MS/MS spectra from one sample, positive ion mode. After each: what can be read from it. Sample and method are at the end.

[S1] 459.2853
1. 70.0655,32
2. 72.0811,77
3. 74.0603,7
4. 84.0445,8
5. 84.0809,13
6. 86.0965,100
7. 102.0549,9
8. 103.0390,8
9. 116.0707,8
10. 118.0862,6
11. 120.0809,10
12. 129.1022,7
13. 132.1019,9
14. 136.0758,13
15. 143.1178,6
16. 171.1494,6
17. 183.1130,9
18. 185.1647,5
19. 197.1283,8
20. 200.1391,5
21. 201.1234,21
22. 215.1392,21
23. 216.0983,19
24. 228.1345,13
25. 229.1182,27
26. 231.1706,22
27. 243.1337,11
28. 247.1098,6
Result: C21H39N4O7+; most likely C21H38N4O7 as [M+H]+. No structure assigned. Likely class: Polypeptides. Confidence 0.96. tR 2.2 min.
Fragment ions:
  243.1337 C11H19N2O4+
  231.1706 C11H23N2O3+
  229.1182 C10H17N2O4+
  228.1345 C10H18N3O3+
  216.0983 C8H14N3O4+
  215.1392 C10H19N2O3+
  201.1234 C9H17N2O3+
  200.1391 C9H18N3O2+
  197.1283 C10H17N2O2+
  185.1647 C10H21N2O+
  183.1130 C9H15N2O2+
  171.1494 C9H19N2O+
  143.1178 C7H15N2O+
  136.0758 C8H10NO+
  132.1019 C6H14NO2+
  129.1022 C6H13N2O+
  118.0862 C5H12NO2+
  116.0707 C5H10NO2+
  103.0390 C4H7O3+
  102.0549 C4H8NO2+
  86.0965 C5H12N+
  84.0809 C5H10N+
  84.0445 C4H6NO+
  74.0603 C3H8NO+
  72.0811 C4H10N+
  70.0655 C4H8N+
Chance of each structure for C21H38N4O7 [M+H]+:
  CC(C)CC(NC(=O)C(NC(=O)C(N)CCC(=O)O)C(C)C)C(=O)NC(C(=O)O)C(C)C (in silico) 0.16
  none of these 0.84

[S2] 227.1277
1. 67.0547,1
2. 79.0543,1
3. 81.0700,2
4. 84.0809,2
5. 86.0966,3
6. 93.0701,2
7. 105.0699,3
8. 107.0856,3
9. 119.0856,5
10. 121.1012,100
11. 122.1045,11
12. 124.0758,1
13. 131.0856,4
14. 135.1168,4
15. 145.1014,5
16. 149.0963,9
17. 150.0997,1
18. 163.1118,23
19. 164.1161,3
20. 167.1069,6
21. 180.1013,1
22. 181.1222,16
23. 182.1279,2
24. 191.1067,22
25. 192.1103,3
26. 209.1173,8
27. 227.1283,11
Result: C12H19O4+; most likely C12H18O4 as [M+H]+. No structure assigned. Confidence 0.71. tR 2.2 min.
Fragment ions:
  227.1283 precursor
  209.1173 C12H17O3+ loss of H2O
  191.1067 C12H15O2+ loss of 2 H2O
  181.1222 C11H17O2+ loss of CH2O2
  167.1069 C10H15O2+ loss of C2H4O2
  163.1118 C11H15O+ loss of CH2O2 + H2O
  149.0963 C10H13O+ loss of C2H6O3
  145.1014 C11H13+ loss of CH6O4
  135.1168 C10H15+ loss of C2H4O4
  121.1012 C9H13+
  119.0856 C9H11+
Chance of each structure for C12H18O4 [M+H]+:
  12-hydroxyjasmonic acid, O=C(O)CC1CCC(=O)C1CC=CCCO 0.14
  5-[4-(5-oxooxolan-2-yl)butyl]oxolan-2-one, O=C1CCC(CCCCC2CCC(=O)O2)O1 0.14
  none of these 0.72

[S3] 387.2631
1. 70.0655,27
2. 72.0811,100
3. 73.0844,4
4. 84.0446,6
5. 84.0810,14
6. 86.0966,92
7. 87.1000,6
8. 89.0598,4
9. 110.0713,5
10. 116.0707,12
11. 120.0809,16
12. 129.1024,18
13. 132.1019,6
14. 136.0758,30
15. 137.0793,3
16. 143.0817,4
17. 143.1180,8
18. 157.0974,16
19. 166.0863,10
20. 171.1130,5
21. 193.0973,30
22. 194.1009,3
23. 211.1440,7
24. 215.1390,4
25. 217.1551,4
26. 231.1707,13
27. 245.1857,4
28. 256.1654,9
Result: C18H35N4O5+; most likely C18H34N4O5 as [M+H]+. No structure assigned. Likely class: Polypeptides. Confidence 0.96. tR 2.2 min.
Fragment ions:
  256.1654 C12H22N3O3+
  231.1707 C11H23N2O3+
  217.1551 C10H21N2O3+
  211.1440 C11H19N2O2+
  193.0973 C10H13N2O2+
  171.1130 C8H15N2O2+
  166.0863 C9H12NO2+
  157.0974 C7H13N2O2+
  143.1180 C7H15N2O+
  136.0758 C8H10NO+
  132.1019 C6H14NO2+
  129.1024 C6H13N2O+
  116.0707 C5H10NO2+
  110.0713 C5H8N3+
  86.0966 C5H12N+
  84.0810 C5H10N+
  84.0446 C4H6NO+
  72.0811 C4H10N+
  70.0655 C4H8N+

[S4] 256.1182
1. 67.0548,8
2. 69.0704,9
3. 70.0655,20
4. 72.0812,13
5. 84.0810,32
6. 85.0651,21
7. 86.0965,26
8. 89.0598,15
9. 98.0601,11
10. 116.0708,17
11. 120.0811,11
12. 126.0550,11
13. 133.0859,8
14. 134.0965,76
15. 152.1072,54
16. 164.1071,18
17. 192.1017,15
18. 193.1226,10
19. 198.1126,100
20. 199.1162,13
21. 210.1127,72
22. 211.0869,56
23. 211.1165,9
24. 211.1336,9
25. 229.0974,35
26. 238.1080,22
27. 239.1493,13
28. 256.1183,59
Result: C12H18NO5+; most likely C12H17NO5 as [M+H]+. No structure assigned. Confidence 0.92. tR 2.2 min.
Fragment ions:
  256.1183 precursor
  238.1080 C12H16NO4+ loss of H2O
  210.1127 C11H16NO3+ loss of CH2O2
  198.1126 C10H16NO3+ loss of C2H2O2
  192.1017 C11H14NO2+ loss of CH2O2 + H2O
  164.1071 C10H14NO+ loss of C2H4O4
  152.1072 C9H14NO+
  134.0965 C9H12N+
  133.0859 C6H13O3+
  126.0550 C6H8NO2+
  116.0708 C5H10NO2+
  98.0601 C5H8NO+
  89.0598 C4H9O2+
  86.0965 C5H12N+
  85.0651 C5H9O+
  84.0810 C5H10N+
  72.0812 C4H10N+
  70.0655 C4H8N+
  69.0704 C5H9+
  67.0548 C5H7+

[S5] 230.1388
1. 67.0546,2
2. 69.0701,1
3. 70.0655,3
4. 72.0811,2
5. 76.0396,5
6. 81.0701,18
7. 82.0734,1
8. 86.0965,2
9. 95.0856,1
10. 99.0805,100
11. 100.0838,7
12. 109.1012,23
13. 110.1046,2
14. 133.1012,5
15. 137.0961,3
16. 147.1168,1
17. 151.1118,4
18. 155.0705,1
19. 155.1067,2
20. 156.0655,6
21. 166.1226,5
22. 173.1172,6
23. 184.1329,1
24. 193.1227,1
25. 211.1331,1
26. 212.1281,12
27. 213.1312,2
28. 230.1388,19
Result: The ion is C11H20NO4+. Likely class: Carboxylic acids and derivatives. Confidence 1.00. tR 2.3 min.
Fragment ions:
  230.1388 precursor
  212.1281 C11H18NO3+ loss of H2O
  173.1172 C9H17O3+ loss of C2H3NO
  166.1226 C10H16NO+ loss of CH2O2 + H2O
  156.0655 C7H10NO3+ loss of C4H10O
  133.1012 C10H13+ loss of CH7NO4
  109.1012 C8H13+
  99.0805 C6H11O+
  81.0701 C6H9+
  76.0396 C2H6NO2+

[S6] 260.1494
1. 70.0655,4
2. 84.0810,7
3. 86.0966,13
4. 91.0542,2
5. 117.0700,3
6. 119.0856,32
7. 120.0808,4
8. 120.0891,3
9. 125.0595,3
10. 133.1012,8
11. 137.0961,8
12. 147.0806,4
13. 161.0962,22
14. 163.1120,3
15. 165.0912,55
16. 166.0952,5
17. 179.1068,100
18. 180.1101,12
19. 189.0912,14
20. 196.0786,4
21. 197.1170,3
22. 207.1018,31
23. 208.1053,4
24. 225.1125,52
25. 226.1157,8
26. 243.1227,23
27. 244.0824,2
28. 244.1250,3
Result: C12H22NO5+; most likely C12H18O5 as [M+NH4]+. No structure assigned. Confidence 0.99. tR 2.3 min.
Fragment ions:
  243.1227 C12H19O5+ loss of NH3
  225.1125 C12H17O4+ loss of H2O + NH3
  207.1018 C12H15O3+ loss of 2 H2O + NH3
  189.0912 C12H13O2+ loss of H9NO3
  179.1068 C11H15O2+ loss of CH7NO3
  165.0912 C10H13O2+ loss of C2H9NO3
  161.0962 C11H13O+ loss of CH9NO4
  147.0806 C10H11O+
  137.0961 C9H13O+
  133.1012 C10H13+
  119.0856 C9H11+

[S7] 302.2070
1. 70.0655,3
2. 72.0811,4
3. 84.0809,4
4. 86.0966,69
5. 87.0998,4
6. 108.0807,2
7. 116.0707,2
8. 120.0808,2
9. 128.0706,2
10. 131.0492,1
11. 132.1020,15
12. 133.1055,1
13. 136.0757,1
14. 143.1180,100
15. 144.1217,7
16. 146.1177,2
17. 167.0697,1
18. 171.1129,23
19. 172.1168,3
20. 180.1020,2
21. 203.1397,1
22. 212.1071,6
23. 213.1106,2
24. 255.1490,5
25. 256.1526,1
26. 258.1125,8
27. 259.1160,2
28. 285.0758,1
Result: Level 3: related to the [M+H]+ ion of ValylIsoleucine, CCC(C)C(NC(=O)C(N)C(C)C)C(=O)O, with +C3H5NO (+71.0371 Da). So [M+H]+ of C14H27N3O4. Treat the relationship as a lead only. tR 2.3 min.
Fragment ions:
  203.1397 C9H19N2O3+ loss of C5H9NO
  143.1180 C7H15N2O+
  132.1020 C6H14NO2+
  116.0707 C5H10NO2+
  86.0966 C5H12N+
  84.0809 C5H10N+
  72.0811 C4H10N+
  70.0655 C4H8N+

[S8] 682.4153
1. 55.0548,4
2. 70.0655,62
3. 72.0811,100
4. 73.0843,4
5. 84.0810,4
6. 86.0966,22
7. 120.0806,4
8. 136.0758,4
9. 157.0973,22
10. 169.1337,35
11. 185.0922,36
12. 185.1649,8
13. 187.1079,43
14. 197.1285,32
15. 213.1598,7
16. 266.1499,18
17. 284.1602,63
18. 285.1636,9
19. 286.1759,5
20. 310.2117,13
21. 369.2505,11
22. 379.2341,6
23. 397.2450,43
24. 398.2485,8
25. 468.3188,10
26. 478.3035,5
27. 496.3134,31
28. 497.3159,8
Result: C32H56N7O9+; most likely C32H55N7O9 as [M+H]+. No structure assigned. Likely class: Polypeptides. Confidence 0.98. tR 2.4 min.
Fragment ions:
  496.3134 C24H42N5O6+
  310.2117 C16H28N3O3+
  284.1602 C13H22N3O4+
  266.1499 C13H20N3O3+
  213.1598 C11H21N2O2+
  197.1285 C10H17N2O2+
  187.1079 C8H15N2O3+
  185.1649 C10H21N2O+
  185.0922 C8H13N2O3+
  169.1337 C9H17N2O+
  157.0973 C7H13N2O2+
  136.0758 C8H10NO+
  86.0966 C5H12N+
  84.0810 C5H10N+
  72.0811 C4H10N+
  70.0655 C4H8N+

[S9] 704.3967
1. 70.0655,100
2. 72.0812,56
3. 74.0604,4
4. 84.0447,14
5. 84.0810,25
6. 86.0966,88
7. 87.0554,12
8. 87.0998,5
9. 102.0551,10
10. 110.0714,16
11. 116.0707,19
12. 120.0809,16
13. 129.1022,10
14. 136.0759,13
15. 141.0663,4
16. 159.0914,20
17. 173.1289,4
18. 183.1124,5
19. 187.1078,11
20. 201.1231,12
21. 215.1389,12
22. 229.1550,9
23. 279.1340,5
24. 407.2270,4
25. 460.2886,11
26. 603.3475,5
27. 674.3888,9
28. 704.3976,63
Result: C32H55N7NaO9+; most likely C32H55N7O9 as [M+Na]+. No structure assigned. Likely class: Polypeptides. This ion alone may not settle the call. Confidence 0.91. tR 2.4 min.
Fragment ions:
  704.3976 precursor
  674.3888 C31H53N7NaO8+ loss of CH2O
  229.1550 C11H21N2O3+
  215.1389 C10H19N2O3+
  201.1231 C9H17N2O3+
  187.1078 C8H15N2O3+
  183.1124 C9H15N2O2+
  173.1289 C8H17N2O2+
  159.0914 C10H11N2+
  141.0663 C6H9N2O2+
  136.0759 C8H10NO+
  129.1022 C6H13N2O+
  116.0707 C5H10NO2+
  110.0714 C5H8N3+
  102.0551 C4H8NO2+
  87.0554 C3H7N2O+
  86.0966 C5H12N+
  84.0810 C5H10N+
  84.0447 C4H6NO+
  74.0604 C3H8NO+
  72.0812 C4H10N+
  70.0655 C4H8N+

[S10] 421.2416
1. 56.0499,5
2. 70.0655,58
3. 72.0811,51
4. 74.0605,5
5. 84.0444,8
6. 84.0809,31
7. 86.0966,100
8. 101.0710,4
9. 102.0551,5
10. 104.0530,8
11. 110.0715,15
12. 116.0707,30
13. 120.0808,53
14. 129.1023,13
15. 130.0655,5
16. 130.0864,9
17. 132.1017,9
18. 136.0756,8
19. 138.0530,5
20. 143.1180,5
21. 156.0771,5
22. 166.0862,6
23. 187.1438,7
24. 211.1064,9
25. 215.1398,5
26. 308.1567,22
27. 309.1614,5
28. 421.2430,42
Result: C19H34N4NaO5+; most likely C19H34N4O5 as [M+Na]+. No structure assigned. Confidence 0.91. tR 2.5 min.
Fragment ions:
  421.2430 precursor
  308.1567 C13H23N3NaO4+
  211.1064 C8H16N2NaO3+
  187.1438 C9H19N2O2+
  166.0862 C9H12NO2+
  156.0771 C6H10N3O2+
  143.1180 C7H15N2O+
  138.0530 C5H9NNaO2+
  136.0756 C8H10NO+
  132.1017 C6H14NO2+
  130.0864 C6H12NO2+
  130.0655 C9H8N+
  129.1023 C6H13N2O+
  116.0707 C5H10NO2+
  110.0715 C5H8N3+
  102.0551 C4H8NO2+
  101.0710 C4H9N2O+
  86.0966 C5H12N+
  84.0809 C5H10N+
  84.0444 C4H6NO+
  74.0605 C3H8NO+
  72.0811 C4H10N+
  70.0655 C4H8N+
  56.0499 C3H6N+
Chance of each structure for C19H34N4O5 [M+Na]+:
  Ile-Gly-Leu-Pro, CCC(C)C(N)C(=O)NCC(=O)NC(CC(C)C)C(=O)N1CCCC1C(=O)O 0.07
  CCC(C)C(N)C(=O)NCC(=O)NC(C(=O)N1CCCC1C(=O)O)C(C)CC (in silico) 0.06
  CCC(C)C(NC(=O)CNC(=O)C(N)CC(C)C)C(=O)N1CCCC1C(=O)O (in silico) 0.03
  none of these 0.84

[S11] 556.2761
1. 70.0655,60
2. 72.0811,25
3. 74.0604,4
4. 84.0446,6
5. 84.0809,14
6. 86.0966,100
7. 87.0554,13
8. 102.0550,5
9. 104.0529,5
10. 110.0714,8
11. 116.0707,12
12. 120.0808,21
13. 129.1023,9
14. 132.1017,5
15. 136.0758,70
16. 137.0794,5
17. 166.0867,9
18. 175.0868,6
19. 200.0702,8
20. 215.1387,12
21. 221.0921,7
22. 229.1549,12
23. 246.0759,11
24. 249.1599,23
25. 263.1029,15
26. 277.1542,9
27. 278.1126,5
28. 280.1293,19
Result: C28H38N5O7+; most likely C28H37N5O7 as [M+H]+. No structure assigned. Likely class: Polypeptides. Confidence 0.98. tR 2.5 min.
Fragment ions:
  280.1293 C13H18N3O4+
  278.1126 C13H16N3O4+
  277.1542 C15H21N2O3+
  263.1029 C13H15N2O4+
  249.1599 C14H21N2O2+
  246.0759 C13H12NO4+
  229.1549 C11H21N2O3+
  221.0921 C11H13N2O3+
  215.1387 C10H19N2O3+
  200.0702 C12H10NO2+
  175.0868 C10H11N2O+
  166.0867 C9H12NO2+
  136.0758 C8H10NO+
  132.1017 C6H14NO2+
  129.1023 C6H13N2O+
  116.0707 C5H10NO2+
  110.0714 C5H8N3+
  102.0550 C4H8NO2+
  87.0554 C3H7N2O+
  86.0966 C5H12N+
  84.0809 C5H10N+
  84.0446 C4H6NO+
  74.0604 C3H8NO+
  72.0811 C4H10N+
  70.0655 C4H8N+
Chance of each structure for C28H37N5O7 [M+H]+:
  CCC(C)C(N)C(=O)NC(Cc1ccc(O)cc1)C(=O)NC(CC(N)=O)C(=O)NC(Cc1ccccc1)C(=O)O (in silico) 0.12
  none of these 0.88

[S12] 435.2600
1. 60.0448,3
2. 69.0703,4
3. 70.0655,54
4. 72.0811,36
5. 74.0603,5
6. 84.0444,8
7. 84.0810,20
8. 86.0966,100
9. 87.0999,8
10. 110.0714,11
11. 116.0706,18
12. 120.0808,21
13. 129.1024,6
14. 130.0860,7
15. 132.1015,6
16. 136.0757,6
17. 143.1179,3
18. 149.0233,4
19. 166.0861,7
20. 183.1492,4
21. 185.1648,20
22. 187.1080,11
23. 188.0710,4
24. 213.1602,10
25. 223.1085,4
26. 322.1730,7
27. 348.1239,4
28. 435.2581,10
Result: C22H35N4O5+; most likely C22H34N4O5 as [M+H]+. No structure assigned. Likely class: Polypeptides. Confidence 0.98. tR 2.5 min.
Fragment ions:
  435.2581 precursor
  213.1602 C11H21N2O2+
  187.1080 C8H15N2O3+
  185.1648 C10H21N2O+
  166.0861 C9H12NO2+
  136.0757 C8H10NO+
  132.1015 C6H14NO2+
  130.0860 C6H12NO2+
  129.1024 C6H13N2O+
  116.0706 C5H10NO2+
  110.0714 C5H8N3+
  86.0966 C5H12N+
  84.0810 C5H10N+
  84.0444 C4H6NO+
  74.0603 C3H8NO+
  72.0811 C4H10N+
  70.0655 C4H8N+

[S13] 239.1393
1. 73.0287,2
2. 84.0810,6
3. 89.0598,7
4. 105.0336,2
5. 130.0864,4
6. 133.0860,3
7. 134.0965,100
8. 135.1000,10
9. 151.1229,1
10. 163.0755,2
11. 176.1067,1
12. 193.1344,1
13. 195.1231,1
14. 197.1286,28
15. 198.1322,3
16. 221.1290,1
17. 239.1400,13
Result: C12H19N2O3+; most likely C12H18N2O3 as [M+H]+. No structure assigned. Likely class: Carboxylic acids and derivatives. Confidence 0.99. tR 2.5 min.
Fragment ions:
  239.1400 precursor
  197.1286 C10H17N2O2+ loss of C2H2O
  134.0965 C9H12N+
  130.0864 C6H12NO2+
  84.0810 C5H10N+
Chance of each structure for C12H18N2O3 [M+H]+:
  CC(=O)NC(CCCCn1cccc1)C(=O)O (in silico) 0.13
  CC(=O)c1cccn1CCCCC(N)C(=O)O (in silico) 0.06
  none of these 0.81

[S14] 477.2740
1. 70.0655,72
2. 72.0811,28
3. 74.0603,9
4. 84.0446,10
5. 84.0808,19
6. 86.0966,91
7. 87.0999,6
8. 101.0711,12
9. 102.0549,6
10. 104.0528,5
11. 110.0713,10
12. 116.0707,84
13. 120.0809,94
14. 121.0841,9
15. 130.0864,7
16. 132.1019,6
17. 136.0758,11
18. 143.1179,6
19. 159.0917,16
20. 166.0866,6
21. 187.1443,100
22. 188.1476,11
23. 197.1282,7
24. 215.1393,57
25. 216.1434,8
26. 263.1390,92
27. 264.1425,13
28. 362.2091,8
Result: C24H37N4O6+; most likely C24H36N4O6 as [M+H]+. No structure assigned. Likely class: Polypeptides. Confidence 0.97. tR 2.6 min.
Fragment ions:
  263.1390 C14H19N2O3+
  215.1393 C10H19N2O3+
  197.1282 C10H17N2O2+
  187.1443 C9H19N2O2+
  166.0866 C9H12NO2+
  159.0917 C10H11N2+
  143.1179 C7H15N2O+
  136.0758 C8H10NO+
  132.1019 C6H14NO2+
  130.0864 C6H12NO2+
  116.0707 C5H10NO2+
  110.0713 C5H8N3+
  102.0549 C4H8NO2+
  101.0711 C4H9N2O+
  86.0966 C5H12N+
  84.0808 C5H10N+
  84.0446 C4H6NO+
  74.0603 C3H8NO+
  72.0811 C4H10N+
  70.0655 C4H8N+
Chance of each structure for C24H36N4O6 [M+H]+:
  CCC(C)C(NC(=O)C(N)C(C)O)C(=O)NC(Cc1ccccc1)C(=O)N1CCCC1C(=O)O (in silico) 0.19
  CC(C)CC(NC(=O)C(N)C(C)O)C(=O)NC(Cc1ccccc1)C(=O)N1CCCC1C(=O)O (in silico) 0.03
  none of these 0.78

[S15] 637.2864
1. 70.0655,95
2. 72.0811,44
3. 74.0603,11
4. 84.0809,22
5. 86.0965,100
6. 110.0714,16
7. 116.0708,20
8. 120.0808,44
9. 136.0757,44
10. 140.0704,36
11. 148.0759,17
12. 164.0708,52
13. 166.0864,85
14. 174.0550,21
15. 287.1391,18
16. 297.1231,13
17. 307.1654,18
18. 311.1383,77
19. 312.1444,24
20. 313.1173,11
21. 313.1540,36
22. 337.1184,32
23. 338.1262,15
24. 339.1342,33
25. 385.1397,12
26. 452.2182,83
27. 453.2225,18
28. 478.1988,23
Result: C33H41N4O9+; most likely C33H40N4O9 as [M+H]+. No structure assigned. Likely class: Tetrapyrroles and derivatives. Confidence 0.92. tR 2.6 min.
Fragment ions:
  452.2182 C25H30N3O5+
  385.1397 C20H21N2O6+
  339.1342 C19H19N2O4+
  338.1262 C19H18N2O4+•
  337.1184 C19H17N2O4+
  313.1540 C18H21N2O3+
  313.1173 C17H17N2O4+
  311.1383 C18H19N2O3+
  307.1654 C16H23N2O4+
  297.1231 C17H17N2O3+
  287.1391 C16H19N2O3+
  174.0550 C10H8NO2+
  166.0864 C9H12NO2+
  164.0708 C9H10NO2+
  148.0759 C9H10NO+
  140.0704 C7H10NO2+
  136.0757 C8H10NO+
  116.0708 C5H10NO2+
  110.0714 C5H8N3+
  86.0965 C5H12N+
  84.0809 C5H10N+
  74.0603 C3H8NO+
  72.0811 C4H10N+
  70.0655 C4H8N+

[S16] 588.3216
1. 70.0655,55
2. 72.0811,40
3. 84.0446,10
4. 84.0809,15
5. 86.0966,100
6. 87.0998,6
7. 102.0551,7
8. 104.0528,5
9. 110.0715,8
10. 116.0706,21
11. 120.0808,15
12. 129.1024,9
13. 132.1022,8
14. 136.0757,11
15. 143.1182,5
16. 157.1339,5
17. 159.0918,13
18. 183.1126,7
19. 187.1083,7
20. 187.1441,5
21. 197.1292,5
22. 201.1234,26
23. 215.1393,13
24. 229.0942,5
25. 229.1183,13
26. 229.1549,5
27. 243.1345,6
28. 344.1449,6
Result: C26H46N5O10+; most likely C26H45N5O10 as [M+H]+. No structure assigned. Confidence 0.90. tR 2.7 min.
Fragment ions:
  344.1449 C14H22N3O7+
  243.1345 C11H19N2O4+
  229.1549 C11H21N2O3+
  229.1183 C10H17N2O4+
  229.0942 C8H13N4O4+
  215.1393 C10H19N2O3+
  201.1234 C9H17N2O3+
  197.1292 C10H17N2O2+
  187.1441 C9H19N2O2+
  187.1083 C8H15N2O3+
  183.1126 C9H15N2O2+
  159.0918 C10H11N2+
  157.1339 C8H17N2O+
  143.1182 C7H15N2O+
  136.0757 C8H10NO+
  132.1022 C6H14NO2+
  129.1024 C6H13N2O+
  116.0706 C5H10NO2+
  110.0715 C5H8N3+
  102.0551 C4H8NO2+
  86.0966 C5H12N+
  84.0809 C5H10N+
  84.0446 C4H6NO+
  72.0811 C4H10N+
  70.0655 C4H8N+

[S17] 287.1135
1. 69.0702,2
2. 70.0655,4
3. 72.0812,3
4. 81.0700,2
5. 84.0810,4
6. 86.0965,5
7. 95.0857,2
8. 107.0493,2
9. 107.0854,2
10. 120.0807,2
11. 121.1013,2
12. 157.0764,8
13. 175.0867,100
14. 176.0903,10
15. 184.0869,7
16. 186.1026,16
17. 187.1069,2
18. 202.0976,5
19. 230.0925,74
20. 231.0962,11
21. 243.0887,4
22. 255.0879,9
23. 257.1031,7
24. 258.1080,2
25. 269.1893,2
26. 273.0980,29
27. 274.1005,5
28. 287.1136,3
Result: C14H15N4O3+; most likely C14H14N4O3 as [M+H]+. No structure assigned. Likely class: Pteridines and derivatives. Confidence 0.94. tR 2.7 min.
Fragment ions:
  287.1136 precursor
  273.0980 C13H13N4O3+ loss of CH2
  257.1031 C13H13N4O2+ loss of CH2O
  255.0879 C13H11N4O2+ loss of CH4O
  243.0887 C12H11N4O2+ loss of C2H4O
  230.0925 C12H12N3O2+ loss of C2H3NO
  202.0976 C11H12N3O+ loss of C3H3NO2
  186.1026 C11H12N3+
  184.0869 C11H10N3+
  175.0867 C10H11N2O+
  157.0764 C10H9N2+
Chance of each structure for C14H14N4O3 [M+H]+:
  10-(methoxymethyl)-7,8-dimethylbenzo[g]pteridine-2,4-dione, COCn1c2nc(=O)[nH]c(=O)c-2nc2cc(C)c(C)cc21 0.32
  10-(2-hydroxyethyl)-7,8-dimethylbenzo[g]pteridine-2,4-dione, Cc1cc2nc3c(=O)[nH]c(=O)nc-3n(CCO)c2cc1C 0.08
  COCn1c(=O)nc(O)c2nc3cc(C)c(C)cc3nc21 (in silico) 0.04
  Cc1cc2c(cc1C)[n+]([O-])c1c(=O)n(C)c(=O)nc-1n2C 0.03
  none of these 0.53

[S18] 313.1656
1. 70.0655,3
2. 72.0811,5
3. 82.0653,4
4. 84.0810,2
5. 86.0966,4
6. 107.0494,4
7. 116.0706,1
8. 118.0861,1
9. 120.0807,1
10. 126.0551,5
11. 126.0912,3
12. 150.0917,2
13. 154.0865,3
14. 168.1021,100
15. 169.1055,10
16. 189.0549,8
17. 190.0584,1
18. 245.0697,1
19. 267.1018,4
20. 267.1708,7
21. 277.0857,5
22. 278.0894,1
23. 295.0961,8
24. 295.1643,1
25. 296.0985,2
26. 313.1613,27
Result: No annotation. tR 2.7 min.

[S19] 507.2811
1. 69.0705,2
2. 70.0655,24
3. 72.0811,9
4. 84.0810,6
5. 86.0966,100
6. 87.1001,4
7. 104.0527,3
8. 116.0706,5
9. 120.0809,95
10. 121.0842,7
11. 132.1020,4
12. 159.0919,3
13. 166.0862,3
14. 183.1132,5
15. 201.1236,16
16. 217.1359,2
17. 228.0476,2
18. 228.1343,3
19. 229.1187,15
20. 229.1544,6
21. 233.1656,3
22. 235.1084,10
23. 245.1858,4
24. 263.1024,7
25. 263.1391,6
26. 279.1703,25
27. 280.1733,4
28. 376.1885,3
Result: C25H39N4O7+; most likely C25H38N4O7 as [M+H]+. No structure assigned. Likely class: Polypeptides. Confidence 0.97. tR 3.0 min.
Fragment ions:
  279.1703 C15H23N2O3+
  263.1391 C14H19N2O3+
  263.1024 C13H15N2O4+
  245.1858 C12H25N2O3+
  235.1084 C12H15N2O3+
  229.1544 C11H21N2O3+
  229.1187 C10H17N2O4+
  201.1236 C9H17N2O3+
  183.1132 C9H15N2O2+
  116.0706 C5H10NO2+
  86.0966 C5H12N+
  84.0810 C5H10N+
  72.0811 C4H10N+
  70.0655 C4H8N+

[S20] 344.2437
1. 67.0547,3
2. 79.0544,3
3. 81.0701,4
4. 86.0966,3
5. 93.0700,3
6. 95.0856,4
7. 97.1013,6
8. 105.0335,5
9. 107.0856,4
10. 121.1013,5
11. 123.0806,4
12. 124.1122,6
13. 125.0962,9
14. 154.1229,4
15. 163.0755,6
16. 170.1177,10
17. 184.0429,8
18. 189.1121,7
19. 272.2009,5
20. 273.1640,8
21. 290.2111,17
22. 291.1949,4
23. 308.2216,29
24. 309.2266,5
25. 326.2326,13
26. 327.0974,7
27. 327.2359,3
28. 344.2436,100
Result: The ion is C18H34NO5+. Confidence 0.99. tR 3.0 min.
Fragment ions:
  344.2436 precursor
  326.2326 C18H32NO4+ loss of H2O
  308.2216 C18H30NO3+ loss of 2 H2O
  291.1949 C18H27O3+ loss of 2 H2O + NH3
  290.2111 C18H28NO2+ loss of 3 H2O
  272.2009 C18H26NO+ loss of H8O4
  189.1121 C9H17O4+
  170.1177 C9H16NO2+
  163.0755 C10H11O2+
  154.1229 C9H16NO+
  125.0962 C8H13O+
  124.1122 C8H14N+
  123.0806 C8H11O+
  121.1013 C9H13+
  107.0856 C8H11+
  105.0335 C7H5O+
  97.1013 C7H13+
  95.0856 C7H11+
  93.0700 C7H9+
  86.0966 C5H12N+
  81.0701 C6H9+
  79.0544 C6H7+
  67.0547 C5H7+

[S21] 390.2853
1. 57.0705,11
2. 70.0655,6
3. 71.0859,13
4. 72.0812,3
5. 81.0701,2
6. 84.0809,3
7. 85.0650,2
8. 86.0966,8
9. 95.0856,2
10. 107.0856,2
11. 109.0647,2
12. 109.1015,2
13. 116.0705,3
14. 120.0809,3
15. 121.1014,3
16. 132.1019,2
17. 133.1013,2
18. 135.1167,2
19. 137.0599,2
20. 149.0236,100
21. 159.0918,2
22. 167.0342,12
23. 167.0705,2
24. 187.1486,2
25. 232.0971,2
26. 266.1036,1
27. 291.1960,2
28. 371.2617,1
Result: The ion is C20H40NO6+. This ion alone may not settle the call. Confidence 0.91. tR 3.0 min.
Fragment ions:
  167.0342 C8H7O4+
  149.0236 C8H5O3+
  86.0966 C5H12N+
  71.0859 C5H11+
  70.0655 C4H8N+
  57.0705 C4H9+

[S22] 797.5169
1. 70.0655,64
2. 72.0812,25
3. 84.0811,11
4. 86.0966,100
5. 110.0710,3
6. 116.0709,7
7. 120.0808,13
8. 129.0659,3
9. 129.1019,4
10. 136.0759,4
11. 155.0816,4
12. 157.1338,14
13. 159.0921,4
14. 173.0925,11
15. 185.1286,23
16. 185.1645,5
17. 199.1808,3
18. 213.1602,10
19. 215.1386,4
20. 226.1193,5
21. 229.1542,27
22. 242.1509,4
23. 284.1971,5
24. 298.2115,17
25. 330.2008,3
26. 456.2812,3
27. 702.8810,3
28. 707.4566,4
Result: C38H69N8O10+; most likely C38H68N8O10 as [M+H]+. No structure assigned. Confidence 0.90. tR 3.0 min.
Fragment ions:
  284.1971 C14H26N3O3+
  242.1509 C11H20N3O3+
  229.1542 C11H21N2O3+
  226.1193 C10H16N3O3+
  213.1602 C11H21N2O2+
  185.1645 C10H21N2O+
  185.1286 C9H17N2O2+
  173.0925 C7H13N2O3+
  157.1338 C8H17N2O+
  136.0759 C8H10NO+
  129.1019 C6H13N2O+
  116.0709 C5H10NO2+
  86.0966 C5H12N+
  84.0811 C5H10N+
  72.0812 C4H10N+
  70.0655 C4H8N+

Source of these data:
Organism: Mus musculus
MS platform: QExactive
Time: 1 week
Material: feces
Strain: DBA/2J
Study: Mouse Paroxetine administration
Tags: fecal metabolome, paroxetine, mouse
MassIVE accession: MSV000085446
